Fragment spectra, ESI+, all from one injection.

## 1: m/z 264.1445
[86.0602, 56] C4H8NO+; [104.0708, 137] C4H10NO2+; [134.0813, 162] C5H12NO3+; [180.1021, 101] C10H14NO2+; [196.0971, 268] C10H14NO3+; [214.1077, 79] C10H16NO4+; [219.0979, 80]; [232.1180, 54] C10H18NO5+; [246.1339, 1000] C11H20NO5+; [264.1408, 70].
ID: Likely formula C11H21NO6 ([M+H]+, ion C11H22NO6+). Estimated probability 0.93. RT 0.9 min.

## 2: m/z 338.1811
[88.0757, 169] C4H10NO+; [98.0604, 166] C5H8NO+; [130.0862, 200] C6H12NO2+; [142.0865, 207] C7H12NO2+; [144.1020, 223] C7H14NO2+; [160.0970, 1000] C7H14NO3+; [174.1129, 208] C8H16NO3+; [246.1336, 176] C11H20NO5+; [306.1557, 326] C13H24NO7+; [320.1696, 192] C14H26NO7+.
ID: The ion is C14H28NO8+. Class: Organooxygen compounds. Estimated probability 1.00. RT 1.0 min.

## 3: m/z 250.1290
[86.0602, 95] C4H8NO+; [101.0599, 94] C5H9O2+; [104.0707, 1000] C4H10NO2+; [126.0552, 40] C6H8NO2+; [129.0548, 63] C6H9O3+; [190.1228, 46]; [218.1016, 57] C9H16NO5+; [232.0974, 38]; [232.1182, 76] C10H18NO5+; [232.1348, 54].
ID: Likely formula C10H19NO6 ([M+H]+, ion C10H20NO6+). Estimated probability 0.86. RT 0.7 min.

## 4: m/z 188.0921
[84.0447, 83] C4H6NO+; [86.0603, 171] C4H8NO+; [96.0445, 152] C5H6NO+; [111.0442, 77] C6H7O2+; [114.0552, 389] C5H8NO2+; [128.0708, 1000] C6H10NO2+; [146.0815, 734] C6H12NO3+; [156.0658, 353] C7H10NO3+; [170.0814, 71] C8H12NO3+; [188.0923, 119] precursor.
ID: The ion is C8H14NO4+. Class: Organooxygen compounds. Estimated probability 1.00. RT 1.4 min.

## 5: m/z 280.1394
[98.0602, 188] C5H8NO+; [104.0707, 505] C4H10NO2+; [116.0707, 207] C5H10NO2+; [128.0707, 299] C6H10NO2+; [144.0656, 164] C6H10NO3+; [158.0818, 193] C7H12NO3+; [188.0920, 296] C8H14NO4+; [220.1183, 366] C9H18NO5+; [230.1023, 278] C10H16NO5+; [248.1130, 1000] C10H18NO6+.
ID: Likely formula C11H21NO7 ([M+H]+, ion C11H22NO7+). Estimated probability 0.88. RT 0.7 min.

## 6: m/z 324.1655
[84.0446, 403] C4H6NO+; [87.0442, 170] C4H7O2+; [102.0550, 175] C4H8NO2+; [104.0707, 835] C4H10NO2+; [116.0707, 188] C5H10NO2+; [130.0867, 430] C6H12NO2+; [134.0814, 352] C5H12NO3+; [146.0815, 1000] C6H12NO3+; [292.1394, 410] C12H22NO7+; [306.1557, 255] C13H24NO7+.
ID: Best ion formula, uncertain: C13H26NO8+. Estimated probability 0.84. RT 1.1 min.

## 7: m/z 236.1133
[86.0602, 98] C4H8NO+; [104.0707, 1000] C4H10NO2+; [111.0442, 36]; [115.0391, 133] C5H7O3+; [117.0548, 31]; [126.0550, 45] C6H8NO2+; [159.0655, 777] C7H11O4+; [204.0870, 49] C8H14NO5+; [218.1031, 50] C9H16NO5+; [218.1220, 37].
ID: Likely formula C9H17NO6 ([M+H]+, ion C9H18NO6+). Estimated probability 0.74. RT 1.0 min.

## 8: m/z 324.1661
[86.0603, 142] C4H8NO+; [87.0444, 108] C4H7O2+; [98.0601, 92] C5H8NO+; [104.0709, 1000] C4H10NO2+; [111.0442, 89] C6H7O2+; [122.0815, 80] C4H12NO3+; [130.0865, 214] C6H12NO2+; [146.0813, 131] C6H12NO3+; [292.1398, 294] C12H22NO7+; [306.1548, 99] C13H24NO7+.
ID: Best ion formula, uncertain: C13H26NO8+. Estimated probability 0.84. RT 1.3 min.

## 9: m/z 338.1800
[88.0759, 180] C4H10NO+; [98.0603, 254] C5H8NO+; [112.0757, 180] C6H10NO+; [118.0864, 185] C5H12NO2+; [130.0863, 189] C6H12NO2+; [144.1022, 430] C7H14NO2+; [160.0972, 1000] C7H14NO3+; [208.1186, 236] C8H18NO5+; [306.1554, 387] C13H24NO7+; [320.1714, 367] C14H26NO7+.
ID: Likely formula C14H27NO8 ([M+H]+, ion C14H28NO8+). Class: Organooxygen compounds. Estimated probability 0.96. RT 1.2 min.

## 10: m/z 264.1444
[83.0495, 166] C5H7O+; [85.0287, 246] C4H5O2+; [86.0602, 164] C4H8NO+; [104.0708, 1000] C4H10NO2+; [111.0443, 375] C6H7O2+; [128.0709, 192] C6H10NO2+; [129.0548, 285] C6H9O3+; [214.1075, 189] C10H16NO4+; [232.1185, 322] C10H18NO5+; [246.1317, 206].
ID: Likely formula C11H21NO6 ([M+H]+, ion C11H22NO6+). Class: Organooxygen compounds. Estimated probability 0.94. RT 1.1 min.

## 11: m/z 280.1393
[84.0446, 525] C4H6NO+; [104.0707, 1000] C4H10NO2+; [116.0708, 431] C5H10NO2+; [128.0708, 873] C6H10NO2+; [144.0658, 596] C6H10NO3+; [159.0656, 377] C7H11O4+; [176.0920, 400] C7H14NO4+; [188.0920, 615] C8H14NO4+; [220.1182, 961] C9H18NO5+; [280.1377, 786] precursor.
ID: Likely formula C11H21NO7 ([M+H]+, ion C11H22NO7+). Estimated probability 0.88. RT 1.2 min.

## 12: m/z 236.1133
[97.0285, 26]; [104.0707, 39]; [117.0548, 43] C5H9O3+; [126.0551, 46] C6H8NO2+; [132.0657, 31]; [138.0551, 63] C7H8NO2+; [144.0658, 55] C6H10NO3+; [159.0655, 1000] C7H11O4+; [218.1025, 54] C9H16NO5+; [236.1113, 37] precursor.
ID: The ion is C9H18NO6+. Estimated probability 0.99. RT 0.7 min.

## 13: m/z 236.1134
[86.0602, 106] C4H8NO+; [104.0707, 1000] C4H10NO2+; [115.0391, 122] C5H7O3+; [118.0500, 40]; [126.0551, 89] C6H8NO2+; [144.0657, 41] C6H10NO3+; [159.0654, 410] C7H11O4+; [204.0871, 44] C8H14NO5+; [218.1033, 75] C9H16NO5+; [236.1122, 81] precursor.
ID: The ion is C9H18NO6+. Estimated probability 0.98. RT 0.9 min.

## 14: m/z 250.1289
[86.0602, 119] C4H8NO+; [101.0599, 112] C5H9O2+; [104.0708, 1000] C4H10NO2+; [111.0442, 104] C6H7O2+; [126.0552, 117] C6H8NO2+; [129.0550, 96] C6H9O3+; [138.0552, 96] C7H8NO2+; [158.1180, 74] C8H16NO2+; [218.1028, 263] C9H16NO5+; [232.1188, 96] C10H18NO5+.
ID: The ion is C10H20NO6+. Estimated probability 0.99. RT 1.3 min.

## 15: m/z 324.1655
[84.0445, 143] C4H6NO+; [86.0604, 106] C4H8NO+; [87.0443, 102] C4H7O2+; [98.0602, 89] C5H8NO+; [104.0708, 1000] C4H10NO2+; [111.0442, 95] C6H7O2+; [130.0866, 258] C6H12NO2+; [134.0813, 114] C5H12NO3+; [146.0814, 306] C6H12NO3+; [292.1395, 415] C12H22NO7+.
ID: Best ion formula, uncertain: C13H26NO8+. Estimated probability 0.84. RT 1.2 min.

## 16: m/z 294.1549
[104.0707, 787] C4H10NO2+; [111.0442, 423] C6H7O2+; [112.0757, 351] C6H10NO+; [128.0707, 377] C6H10NO2+; [134.0814, 715] C5H12NO3+; [144.1023, 347] C7H14NO2+; [202.1080, 325] C9H16NO4+; [244.1174, 378] C11H18NO5+; [248.1493, 811] C11H22NO5+; [262.1287, 1000] C11H20NO6+.
ID: Likely formula C12H23NO7 ([M+H]+, ion C12H24NO7+). Estimated probability 0.95. RT 1.1 min.

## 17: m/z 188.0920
[83.0494, 274] C5H7O+; [84.0446, 1000] C4H6NO+; [85.0286, 551] C4H5O2+; [111.0442, 542] C6H7O2+; [126.0551, 370] C6H8NO2+; [128.0707, 653] C6H10NO2+; [129.0547, 151] C6H9O3+; [146.0813, 175] C6H12NO3+; [170.0814, 620] C8H12NO3+; [188.0920, 538] precursor.
ID: The ion is C8H14NO4+. Class: Organooxygen compounds. May be an in-source fragment. Estimated probability 1.00. RT 1.0 min.

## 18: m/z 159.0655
[81.0338, 346] C5H5O+; [85.0286, 1000] C4H5O2+; [97.0285, 358] C5H5O2+; [99.0442, 693] C5H7O2+; [109.0286, 210] C6H5O2+; [113.0598, 225] C6H9O2+; [127.0395, 318] C6H7O3+; [128.9509, 286]; [146.9614, 207]; [159.0659, 970] precursor.
ID: The ion is C7H11O4+. Estimated probability 1.00. RT 0.9 min.

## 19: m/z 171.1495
[83.0857, 140] C6H11+; [88.9527, 107]; [89.0711, 732] C3H9N2O+; [97.0079, 71]; [111.0442, 92]; [111.0555, 46]; [120.0241, 49]; [130.0080, 70]; [148.0183, 106]; [171.1494, 1000] precursor.
ID: Likely formula C9H18N2O ([M+H]+, ion C9H19N2O+). Estimated probability 0.94. RT 0.8 min.

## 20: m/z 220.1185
[84.0446, 522] C4H6NO+; [85.0286, 414] C4H5O2+; [104.0707, 1000] C4H10NO2+; [111.0442, 593] C6H7O2+; [126.0551, 650] C6H8NO2+; [128.0707, 766] C6H10NO2+; [160.0607, 872] C6H10NO4+; [170.0814, 724] C8H12NO3+; [188.0919, 506] C8H14NO4+; [220.1174, 394] precursor.
ID: Likely formula C9H17NO5 ([M+H]+, ion C9H18NO5+). Class: Organooxygen compounds. Estimated probability 0.98. RT 1.1 min.

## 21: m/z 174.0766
[86.0604, 54] C4H8NO+; [96.0446, 76] C5H6NO+; [100.0395, 463] C4H6NO2+; [114.0552, 155] C5H8NO2+; [118.0501, 34]; [128.0708, 124] C6H10NO2+; [132.0658, 1000] C5H10NO3+; [142.0502, 363] C6H8NO3+; [156.0659, 90] C7H10NO3+; [174.0763, 133] precursor.
ID: Likely formula C7H11NO4 ([M+H]+, ion C7H12NO4+). Estimated probability 0.91. RT 1.3 min.

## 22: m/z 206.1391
[98.0602, 517] C5H8NO+; [112.0758, 219] C6H10NO+; [114.0552, 245]; [116.0708, 176] C5H10NO2+; [118.0864, 172] C5H12NO2+; [142.0865, 243] C7H12NO2+; [156.0658, 280]; [174.0766, 214]; [174.1127, 489] C8H16NO3+; [206.1389, 1000] precursor.
ID: The ion is C9H20NO4+. Estimated probability 0.94. RT 1.0 min.

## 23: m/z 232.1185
[84.0447, 134] C4H6NO+; [96.0447, 139] C5H6NO+; [98.0604, 120] C5H8NO+; [126.0555, 164] C6H8NO2+; [128.0708, 227] C6H10NO2+; [140.0709, 208] C7H10NO2+; [182.0817, 120] C9H12NO3+; [200.0922, 530] C9H14NO4+; [214.1079, 172] C10H16NO4+; [232.1176, 1000] precursor.
ID: The ion is C10H18NO5+. Estimated probability 0.98. RT 1.3 min.

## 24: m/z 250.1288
[86.0602, 149] C4H8NO+; [101.0599, 50] C5H9O2+; [104.0707, 1000] C4H10NO2+; [111.0442, 53] C6H7O2+; [122.0813, 58] C4H12NO3+; [129.0547, 27]; [200.0919, 22]; [218.1026, 56] C9H16NO5+; [232.1177, 63] C10H18NO5+.
ID: Likely formula C10H19NO6 ([M+H]+, ion C10H20NO6+). Estimated probability 0.86. RT 1.1 min.

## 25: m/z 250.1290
[86.0603, 158] C4H8NO+; [101.0599, 47] C5H9O2+; [104.0708, 1000] C4H10NO2+; [111.0443, 60] C6H7O2+; [122.0814, 51] C4H12NO3+; [126.0552, 34]; [129.0549, 28]; [218.1028, 104] C9H16NO5+; [232.1176, 76] C10H18NO5+; [250.1276, 175] precursor.
ID: Likely formula C10H19NO6 ([M+H]+, ion C10H20NO6+). Estimated probability 0.85. RT 1.2 min.

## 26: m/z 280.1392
[104.0707, 164] C4H10NO2+; [132.0657, 211] C5H10NO3+; [158.0815, 80] C7H12NO3+; [160.0608, 127] C6H10NO4+; [174.0764, 66] C7H12NO4+; [192.0868, 214] C7H14NO5+; [220.1182, 103] C9H18NO5+; [230.1026, 168] C10H16NO5+; [248.1132, 1000] C10H18NO6+; [280.1401, 368] precursor.
ID: The ion is C11H22NO7+. Estimated probability 1.00. RT 1.0 min.

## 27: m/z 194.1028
[90.0551, 532] C3H8NO2+; [102.0551, 1000] C4H8NO2+; [116.0707, 70] C5H10NO2+; [128.0707, 195] C6H10NO2+; [134.0813, 135] C5H12NO3+; [135.0441, 103]; [158.0814, 71] C7H12NO3+; [176.0919, 87] C7H14NO4+; [176.1073, 87]; [194.1025, 539] precursor.
ID: The ion is C7H16NO5+. Class: Carboxylic acids and derivatives. Estimated probability 1.00. RT 0.7 min.

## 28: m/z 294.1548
[104.0707, 981] C4H10NO2+; [112.0759, 511] C6H10NO+; [130.0865, 414] C6H12NO2+; [134.0813, 637] C5H12NO3+; [142.0863, 545] C7H12NO2+; [190.1089, 379]; [202.1078, 641] C9H16NO4+; [234.1337, 1000] C10H20NO5+; [244.1191, 379] C11H18NO5+; [262.1289, 549] C11H20NO6+.
ID: The ion is C12H24NO7+. Class: Carboxylic acids and derivatives. Estimated probability 0.99. RT 1.4 min.

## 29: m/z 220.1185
[84.0446, 525] C4H6NO+; [104.0708, 1000] C4H10NO2+; [110.0603, 273] C6H8NO+; [111.0443, 394] C6H7O2+; [126.0552, 659] C6H8NO2+; [128.0708, 717] C6H10NO2+; [160.0607, 455] C6H10NO4+; [170.0815, 655] C8H12NO3+; [188.0920, 490] C8H14NO4+; [220.1171, 459] precursor.
ID: The ion is C9H18NO5+. Class: Organooxygen compounds. Estimated probability 1.00. RT 1.2 min.

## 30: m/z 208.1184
[84.9599, 184]; [88.0759, 568] C4H10NO+; [104.0707, 1000] C4H10NO2+; [116.0708, 978] C5H10NO2+; [142.0864, 211] C7H12NO2+; [143.9969, 88]; [148.0970, 712] C6H14NO3+; [172.0971, 83] C8H14NO3+; [190.1076, 128] C8H16NO4+; [208.1179, 897] precursor.
ID: The ion is C8H18NO5+. Class: Carboxylic acids and derivatives. Estimated probability 1.00. RT 0.7 min.

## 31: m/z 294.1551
[104.0707, 850] C4H10NO2+; [112.0760, 385] C6H10NO+; [130.0864, 449] C6H12NO2+; [134.0814, 827] C5H12NO3+; [142.0867, 619] C7H12NO2+; [172.0969, 442] C8H14NO3+; [202.1071, 463] C9H16NO4+; [234.1337, 1000] C10H20NO5+; [244.1179, 912] C11H18NO5+; [262.1293, 985] C11H20NO6+.
ID: The ion is C12H24NO7+. Class: Carboxylic acids and derivatives. Estimated probability 0.99. RT 1.3 min.

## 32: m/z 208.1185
[88.0759, 586] C4H10NO+; [104.0707, 1000] C4H10NO2+; [112.0758, 85] C6H10NO+; [116.0707, 967] C5H10NO2+; [130.0864, 79] C6H12NO2+; [142.0865, 224] C7H12NO2+; [148.0970, 752] C6H14NO3+; [172.0971, 81] C8H14NO3+; [190.1075, 127] C8H16NO4+; [208.1176, 840] precursor.
ID: Likely formula C8H17NO5 ([M+H]+, ion C8H18NO5+). Class: Carboxylic acids and derivatives. Estimated probability 0.87. RT 0.7 min.

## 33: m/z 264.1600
[83.0494, 33] C5H7O+; [85.0286, 33] C4H5O2+; [104.0708, 185] C4H10NO2+; [111.0443, 75] C6H7O2+; [128.0708, 31] C6H10NO2+; [129.0548, 45] C6H9O3+; [214.1075, 31]; [232.1185, 65]; [246.1323, 46]; [264.1598, 1000] precursor.
ID: The ion is C15H22NO3+. Estimated probability 1.00. RT 1.2 min.

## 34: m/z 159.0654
[81.0337, 143] C5H5O+; [85.0286, 1000] C4H5O2+; [97.0286, 193] C5H5O2+; [97.0649, 126] C6H9O+; [99.0442, 471] C5H7O2+; [111.0442, 91] C6H7O2+; [113.0598, 174] C6H9O2+; [117.0548, 90] C5H9O3+; [127.0393, 87] C6H7O3+; [159.0657, 585] precursor.
ID: The ion is C7H11O4+. Estimated probability 1.00. RT 0.8 min.

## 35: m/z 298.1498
[99.0443, 172] C5H7O2+; [102.0552, 442] C4H8NO2+; [104.0708, 141] C4H10NO2+; [117.0548, 326] C5H9O3+; [122.0814, 710] C4H12NO3+; [134.0815, 83] C5H12NO3+; [194.1025, 155] C7H16NO5+; [194.1184, 83]; [238.1285, 93] C9H20NO6+; [298.1514, 1000] precursor.
ID: Best ion formula, uncertain: C11H24NO8+. Estimated probability 0.66. RT 0.7 min.

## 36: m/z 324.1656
[87.0442, 273] C4H7O2+; [116.0708, 286] C5H10NO2+; [130.0864, 763] C6H12NO2+; [134.0813, 262] C5H12NO3+; [146.0814, 623] C6H12NO3+; [160.0970, 200] C7H14NO3+; [194.1026, 532] C7H16NO5+; [274.1286, 372] C12H20NO6+; [292.1393, 1000] C12H22NO7+; [306.1548, 478] C13H24NO7+.
ID: The ion is C13H26NO8+. Class: Organooxygen compounds. Estimated probability 1.00. RT 1.0 min.

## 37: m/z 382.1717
[84.0446, 118] C4H6NO+; [96.0446, 112] C5H6NO+; [98.0602, 134] C5H8NO+; [111.0442, 94] C6H7O2+; [126.0551, 565] C6H8NO2+; [138.0551, 1000] C7H8NO2+; [144.0657, 497] C6H10NO3+; [168.0658, 352] C8H10NO3+; [186.0763, 517] C8H12NO4+; [204.0870, 606] C8H14NO5+.
ID: Likely formula C15H27NO10 ([M+H]+, ion C15H28NO10+). Class: Organooxygen compounds. Estimated probability 0.99. RT 1.0 min.

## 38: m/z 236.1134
[84.0446, 116] C4H6NO+; [86.0603, 128] C4H8NO+; [104.0708, 1000] C4H10NO2+; [115.0392, 126] C5H7O3+; [126.0551, 264] C6H8NO2+; [138.0552, 298] C7H8NO2+; [144.0658, 168] C6H10NO3+; [168.0658, 87] C8H10NO3+; [204.0870, 118] C8H14NO5+; [218.1038, 159].
ID: Likely formula C9H17NO6 ([M+H]+, ion C9H18NO6+). Estimated probability 0.71. RT 0.6 min.

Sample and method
Source given for the study: environmental samples
Mass spectrometer: Q Exactive
Run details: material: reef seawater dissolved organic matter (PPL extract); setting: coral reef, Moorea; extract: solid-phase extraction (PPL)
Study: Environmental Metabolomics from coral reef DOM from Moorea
